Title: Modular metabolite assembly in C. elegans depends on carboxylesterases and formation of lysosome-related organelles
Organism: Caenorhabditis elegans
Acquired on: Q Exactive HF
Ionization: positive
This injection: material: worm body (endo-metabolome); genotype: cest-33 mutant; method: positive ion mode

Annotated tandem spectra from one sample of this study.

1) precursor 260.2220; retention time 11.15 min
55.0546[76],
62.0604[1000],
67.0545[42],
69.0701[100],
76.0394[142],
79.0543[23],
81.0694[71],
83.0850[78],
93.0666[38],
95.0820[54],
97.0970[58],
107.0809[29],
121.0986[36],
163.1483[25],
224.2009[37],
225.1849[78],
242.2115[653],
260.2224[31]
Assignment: Ion C14H30NO3+, likely [M+H]+ of C14H29NO3; structure open. Likely class: Organonitrogen compounds.
Ranked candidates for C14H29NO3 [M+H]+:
  0.06 O=C(CCCCCCCCCCCO)NCCO (in silico)
  0.05 CCCCCCCCCC(O)CC(=O)NCCO (in silico)
  0.89 something else
Peak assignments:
  m/z 260.2224 C14H30NO3+ (precursor)
  m/z 83.0850 C6H11+ (loss of C8H19NO3)
  m/z 81.0694 C6H9+ (loss of C8H21NO3)
  m/z 76.0394 C2H6NO2+ (loss of C12H24O)
  m/z 69.0701 C5H9+ (loss of C9H21NO3)
  m/z 67.0545 C5H7+ (loss of C9H23NO3)
  m/z 62.0604 C2H8NO+ (loss of C12H22O2)
  m/z 55.0546 C4H7+

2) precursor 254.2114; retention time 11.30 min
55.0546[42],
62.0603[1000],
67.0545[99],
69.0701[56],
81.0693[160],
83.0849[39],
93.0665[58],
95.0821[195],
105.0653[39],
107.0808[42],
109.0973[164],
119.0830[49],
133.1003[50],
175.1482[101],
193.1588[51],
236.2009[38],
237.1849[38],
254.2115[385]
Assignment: NAE 13:2, C15H27NO2, [M+H]+; N-acylethanolamine by its class-specific fragments. Double-bond position and branching are not determined.
Peak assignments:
  m/z 254.2115 C15H28NO2+ (precursor)
  m/z 133.1003 C10H13+ (loss of C5H15NO2)
  m/z 81.0693 C6H9+ (loss of C9H19NO2)
  m/z 69.0701 C5H9+ (loss of C10H19NO2)
  m/z 67.0545 C5H7+ (loss of C10H21NO2)
  m/z 62.0603 C2H8NO+ (loss of C13H20O)
  m/z 55.0546 C4H7+ (loss of C11H21NO2)

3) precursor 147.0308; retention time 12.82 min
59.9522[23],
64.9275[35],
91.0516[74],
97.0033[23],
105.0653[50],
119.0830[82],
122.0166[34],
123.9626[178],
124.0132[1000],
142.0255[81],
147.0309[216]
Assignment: No annotation.

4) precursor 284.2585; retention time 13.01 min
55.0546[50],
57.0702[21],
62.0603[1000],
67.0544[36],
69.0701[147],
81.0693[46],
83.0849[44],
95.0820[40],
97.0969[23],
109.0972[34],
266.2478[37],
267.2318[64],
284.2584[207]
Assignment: Fragments are those of a N-acylethanolamine. Mass fits NAE 15:1, C17H33NO2, as [M+H]+.
Peak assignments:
  m/z 284.2584 C17H34NO2+ (precursor)
  m/z 83.0849 C6H11+
  m/z 81.0693 C6H9+
  m/z 69.0701 C5H9+
  m/z 62.0603 C2H8NO+
  m/z 55.0546 C4H7+

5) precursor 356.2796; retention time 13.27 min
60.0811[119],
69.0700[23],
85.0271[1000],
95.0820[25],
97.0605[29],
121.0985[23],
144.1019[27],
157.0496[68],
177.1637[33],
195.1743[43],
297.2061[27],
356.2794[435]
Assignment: Ion C20H38NO4+, likely [M+H]+ of C20H37NO4; structure open. Likely class: Fatty Acyls.
Peak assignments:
  m/z 356.2794 C20H38NO4+ (precursor)
  m/z 85.0271 C4H5O2+
  m/z 60.0811 C3H10N+

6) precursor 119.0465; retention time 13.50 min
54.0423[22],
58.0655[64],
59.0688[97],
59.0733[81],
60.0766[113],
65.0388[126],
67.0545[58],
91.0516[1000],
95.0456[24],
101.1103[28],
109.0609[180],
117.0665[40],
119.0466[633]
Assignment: Not annotated.

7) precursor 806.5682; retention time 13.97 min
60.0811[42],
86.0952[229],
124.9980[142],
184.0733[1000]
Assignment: PC 38:6, C46H80NO8P, [M+H]+; phosphatidylcholine by its class-specific fragments. Only the total of carbons and double bonds is known.
Peak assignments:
  m/z 124.9980 C2H6O4P+
  m/z 86.0952 C5H12N+
  m/z 60.0811 C3H10N+

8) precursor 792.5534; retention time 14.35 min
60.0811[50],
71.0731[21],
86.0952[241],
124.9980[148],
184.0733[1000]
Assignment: Precursor ion composition C45H79NO8P+; no structure assigned.
Peak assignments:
  m/z 124.9980 C2H6O4P+
  m/z 86.0952 C5H12N+
  m/z 60.0811 C3H10N+

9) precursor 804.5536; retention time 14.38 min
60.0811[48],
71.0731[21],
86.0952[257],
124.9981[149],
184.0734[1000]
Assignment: PC 38:7, C46H78NO8P, [M+H]+; phosphatidylcholine by its class-specific fragments. Sum composition; the individual chains are not resolved.
Peak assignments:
  m/z 124.9981 C2H6O4P+
  m/z 86.0952 C5H12N+
  m/z 60.0811 C3H10N+

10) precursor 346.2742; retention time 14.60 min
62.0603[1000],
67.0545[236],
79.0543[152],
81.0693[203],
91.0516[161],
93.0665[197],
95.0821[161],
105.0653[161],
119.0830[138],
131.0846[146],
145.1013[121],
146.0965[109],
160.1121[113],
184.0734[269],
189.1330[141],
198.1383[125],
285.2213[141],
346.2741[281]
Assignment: [M+H]+ of NAE 20:5, C22H35NO2 (rule-based lipid annotation).
Peak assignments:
  m/z 346.2741 C22H36NO2+ (precursor)
  m/z 198.1383 C15H18+•
  m/z 131.0846 C10H11+
  m/z 81.0693 C6H9+
  m/z 79.0543 C6H7+
  m/z 67.0545 C5H7+
  m/z 62.0603 C2H8NO+

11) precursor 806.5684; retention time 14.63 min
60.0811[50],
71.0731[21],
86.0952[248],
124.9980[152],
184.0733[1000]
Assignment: Lipid: PC 38:6 (C46H80NO8P, [M+H]+).
Peak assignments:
  m/z 124.9980 C2H6O4P+
  m/z 86.0952 C5H12N+
  m/z 60.0811 C3H10N+

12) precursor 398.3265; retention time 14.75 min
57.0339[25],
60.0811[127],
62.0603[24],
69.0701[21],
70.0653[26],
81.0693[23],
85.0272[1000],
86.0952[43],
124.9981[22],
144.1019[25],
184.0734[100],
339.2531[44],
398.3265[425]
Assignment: Ion formula C23H44NO4+; adduct and structure open. Likely class: Fatty Acyls.
Peak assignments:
  m/z 398.3265 C23H44NO4+ (precursor)
  m/z 86.0952 C5H12N+
  m/z 85.0272 C4H5O2+
  m/z 60.0811 C3H10N+

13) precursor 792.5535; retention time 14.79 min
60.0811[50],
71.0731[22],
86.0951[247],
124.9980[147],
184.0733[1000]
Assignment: The ion is best explained as C45H79NO8P+.
Peak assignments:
  m/z 124.9980 C2H6O4P+
  m/z 86.0951 C5H12N+
  m/z 60.0811 C3H10N+

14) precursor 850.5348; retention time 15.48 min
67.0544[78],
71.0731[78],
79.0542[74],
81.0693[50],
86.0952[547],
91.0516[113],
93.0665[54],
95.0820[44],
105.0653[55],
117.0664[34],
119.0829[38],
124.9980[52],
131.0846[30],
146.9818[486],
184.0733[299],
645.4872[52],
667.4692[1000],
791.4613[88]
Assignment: Ion C48H78NNaO8P+, likely [M+Na]+ of C48H78NO8P; structure open.
Peak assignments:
  m/z 667.4692 C45H63O4+ (loss of C3H15NNaO4P)
  m/z 146.9818 C2H5NaO4P+
  m/z 86.0952 C5H12N+
  m/z 81.0693 C6H9+
  m/z 79.0542 C6H7+
  m/z 67.0544 C5H7+

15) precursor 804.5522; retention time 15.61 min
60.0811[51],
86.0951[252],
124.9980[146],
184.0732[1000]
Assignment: [M+H]+ of PC 38:7, C46H78NO8P (rule-based lipid annotation). Only the total of carbons and double bonds is known.
Peak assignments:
  m/z 124.9980 C2H6O4P+
  m/z 86.0951 C5H12N+
  m/z 60.0811 C3H10N+

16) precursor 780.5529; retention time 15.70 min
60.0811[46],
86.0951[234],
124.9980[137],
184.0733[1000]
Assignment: phosphatidylcholine; PC 36:5; C44H78NO8P; [M+H]+. Only the total of carbons and double bonds is known.
Peak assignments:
  m/z 124.9980 C2H6O4P+
  m/z 86.0951 C5H12N+
  m/z 60.0811 C3H10N+

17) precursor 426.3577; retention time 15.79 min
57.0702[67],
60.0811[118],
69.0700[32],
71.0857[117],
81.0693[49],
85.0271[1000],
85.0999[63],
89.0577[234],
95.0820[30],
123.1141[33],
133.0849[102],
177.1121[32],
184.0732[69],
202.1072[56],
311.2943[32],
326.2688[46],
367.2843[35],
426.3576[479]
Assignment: Ion formula C25H48NO4+; adduct and structure open. Likely class: Fatty Acyls.
Peak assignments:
  m/z 426.3576 C25H48NO4+ (precursor)
  m/z 85.0999 C6H13+
  m/z 85.0271 C4H5O2+
  m/z 81.0693 C6H9+
  m/z 71.0857 C5H11+
  m/z 60.0811 C3H10N+
  m/z 57.0702 C4H9+

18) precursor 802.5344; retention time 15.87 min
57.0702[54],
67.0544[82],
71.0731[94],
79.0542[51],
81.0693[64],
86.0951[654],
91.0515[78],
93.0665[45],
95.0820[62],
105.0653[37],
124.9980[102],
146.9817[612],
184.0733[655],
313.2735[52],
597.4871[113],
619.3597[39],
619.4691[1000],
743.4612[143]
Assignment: Ion formula C44H78NNaO8P+; adduct and structure open.
Peak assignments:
  m/z 619.4691 C41H63O4+ (loss of C3H15NNaO4P)
  m/z 597.4871 C42H63NO+•
  m/z 146.9817 C2H5NaO4P+
  m/z 86.0951 C5H12N+
  m/z 81.0693 C6H9+
  m/z 79.0542 C6H7+
  m/z 67.0544 C5H7+
  m/z 57.0702 C4H9+

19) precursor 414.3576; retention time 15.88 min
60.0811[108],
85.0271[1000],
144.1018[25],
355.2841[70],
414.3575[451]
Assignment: Fragments are those of a acylcarnitine. Mass fits CAR 17:0, C24H47NO4, as [M+H]+. Branching and the place of the chain on the backbone are not determined.
Peak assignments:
  m/z 414.3575 C24H48NO4+ (precursor)
  m/z 85.0271 C4H5O2+
  m/z 60.0811 C3H10N+

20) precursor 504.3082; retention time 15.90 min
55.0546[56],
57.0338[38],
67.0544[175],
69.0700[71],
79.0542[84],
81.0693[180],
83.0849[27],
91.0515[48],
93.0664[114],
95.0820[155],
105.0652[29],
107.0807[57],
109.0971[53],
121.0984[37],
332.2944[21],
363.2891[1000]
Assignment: LPE 20:3, C25H46NO7P, [M+H]+; lysophosphatidylethanolamine by its class-specific fragments.
Peak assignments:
  m/z 81.0693 C6H9+
  m/z 79.0542 C6H7+
  m/z 69.0700 C5H9+
  m/z 67.0544 C5H7+
  m/z 55.0546 C4H7+

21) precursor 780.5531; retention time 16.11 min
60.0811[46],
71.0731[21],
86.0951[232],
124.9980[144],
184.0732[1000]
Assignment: Fragments are those of a phosphatidylcholine. Mass fits PC 36:5, C44H78NO8P, as [M+H]+.
Peak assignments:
  m/z 124.9980 C2H6O4P+
  m/z 86.0951 C5H12N+
  m/z 60.0811 C3H10N+

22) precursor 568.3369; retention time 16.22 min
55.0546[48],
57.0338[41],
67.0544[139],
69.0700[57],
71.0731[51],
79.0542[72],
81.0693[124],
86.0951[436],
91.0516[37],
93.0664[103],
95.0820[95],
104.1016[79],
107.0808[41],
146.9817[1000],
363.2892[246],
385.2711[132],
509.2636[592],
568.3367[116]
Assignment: [M+Na]+ of LPC 20:3, C28H52NO7P.
Peak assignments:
  m/z 568.3367 C28H52NNaO7P+ (precursor)
  m/z 385.2711 C25H37O3+ (loss of C3H15NNaO4P)
  m/z 363.2892 C26H37N+•
  m/z 146.9817 C2H5NaO4P+
  m/z 86.0951 C5H12N+
  m/z 81.0693 C6H9+
  m/z 79.0542 C6H7+
  m/z 69.0700 C5H9+
  m/z 67.0544 C5H7+
  m/z 57.0338 C3H5O+
  m/z 55.0546 C4H7+

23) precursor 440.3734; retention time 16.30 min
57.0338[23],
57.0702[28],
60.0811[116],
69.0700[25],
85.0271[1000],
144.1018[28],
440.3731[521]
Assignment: acylcarnitine; CAR 19:1; C26H49NO4; [M+H]+. The chain is known only by its carbons and double bonds.
Peak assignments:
  m/z 440.3731 C26H50NO4+ (precursor)
  m/z 85.0271 C4H5O2+
  m/z 60.0811 C3H10N+

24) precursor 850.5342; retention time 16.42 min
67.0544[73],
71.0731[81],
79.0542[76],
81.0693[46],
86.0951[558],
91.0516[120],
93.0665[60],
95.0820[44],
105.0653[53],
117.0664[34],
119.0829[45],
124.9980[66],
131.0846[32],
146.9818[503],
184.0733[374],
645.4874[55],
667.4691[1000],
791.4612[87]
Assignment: Ion C48H78NNaO8P+, likely [M+Na]+ of C48H78NO8P; structure open. Likely class: Glycerophospholipids.
Peak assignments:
  m/z 667.4691 C45H63O4+ (loss of C3H15NNaO4P)
  m/z 146.9818 C2H5NaO4P+
  m/z 86.0951 C5H12N+
  m/z 81.0693 C6H9+
  m/z 79.0542 C6H7+
  m/z 67.0544 C5H7+

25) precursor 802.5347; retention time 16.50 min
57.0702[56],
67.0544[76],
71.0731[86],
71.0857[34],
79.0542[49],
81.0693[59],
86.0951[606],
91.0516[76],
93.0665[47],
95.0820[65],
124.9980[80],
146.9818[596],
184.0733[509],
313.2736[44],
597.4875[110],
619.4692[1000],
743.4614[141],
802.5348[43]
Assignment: Ion formula C44H78NNaO8P+; adduct and structure open. Likely class: Glycerophospholipids.
Peak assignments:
  m/z 802.5348 C44H78NNaO8P+ (precursor)
  m/z 619.4692 C41H63O4+ (loss of C3H15NNaO4P)
  m/z 597.4875 C42H63NO+•
  m/z 146.9818 C2H5NaO4P+
  m/z 86.0951 C5H12N+
  m/z 81.0693 C6H9+
  m/z 79.0542 C6H7+
  m/z 67.0544 C5H7+
  m/z 57.0702 C4H9+

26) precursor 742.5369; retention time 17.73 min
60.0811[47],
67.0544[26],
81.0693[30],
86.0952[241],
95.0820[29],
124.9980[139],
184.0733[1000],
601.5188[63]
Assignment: Precursor ion composition C41H77NO8P+; no structure assigned.
Peak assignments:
  m/z 124.9980 C2H6O4P+
  m/z 86.0952 C5H12N+
  m/z 60.0811 C3H10N+

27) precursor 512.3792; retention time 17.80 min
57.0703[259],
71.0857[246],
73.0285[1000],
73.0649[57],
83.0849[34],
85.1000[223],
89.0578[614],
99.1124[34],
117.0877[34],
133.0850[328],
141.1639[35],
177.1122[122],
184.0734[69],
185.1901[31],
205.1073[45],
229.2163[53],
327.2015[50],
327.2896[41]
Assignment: Ion C25H54NO9+, likely [M+NH4]+ of C25H50O9; structure open. Likely class: Carboxylic acids and derivatives.
Ranked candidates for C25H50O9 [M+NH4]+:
  0.16 CCCCCCCCCCOCCOCCOCCOCCOCCOCCOCCOC=O (in silico)
  0.84 something else
Peak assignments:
  m/z 133.0850 C6H13O3+
  m/z 85.1000 C6H13+
  m/z 73.0649 C4H9O+
  m/z 73.0285 C3H5O2+
  m/z 71.0857 C5H11+
  m/z 57.0703 C4H9+

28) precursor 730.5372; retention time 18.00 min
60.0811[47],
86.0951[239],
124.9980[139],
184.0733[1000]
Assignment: Level 3: PC 32:2 | C40H76NO8P | [M+H]+. Only the total of carbons and double bonds is known.
Peak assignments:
  m/z 124.9980 C2H6O4P+
  m/z 86.0951 C5H12N+
  m/z 60.0811 C3H10N+

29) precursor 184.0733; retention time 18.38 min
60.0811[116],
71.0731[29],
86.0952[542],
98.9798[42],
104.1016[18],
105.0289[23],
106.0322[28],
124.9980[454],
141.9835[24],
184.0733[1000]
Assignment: Ion formula C5H15NO4P+; adduct and structure open. May be an in-source fragment.
Peak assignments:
  m/z 184.0733 C5H15NO4P+ (precursor)
  m/z 124.9980 C2H6O4P+ (loss of C3H9N)
  m/z 86.0952 C5H12N+ (loss of H3PO4)
  m/z 60.0811 C3H10N+ (loss of C2H5O4P)
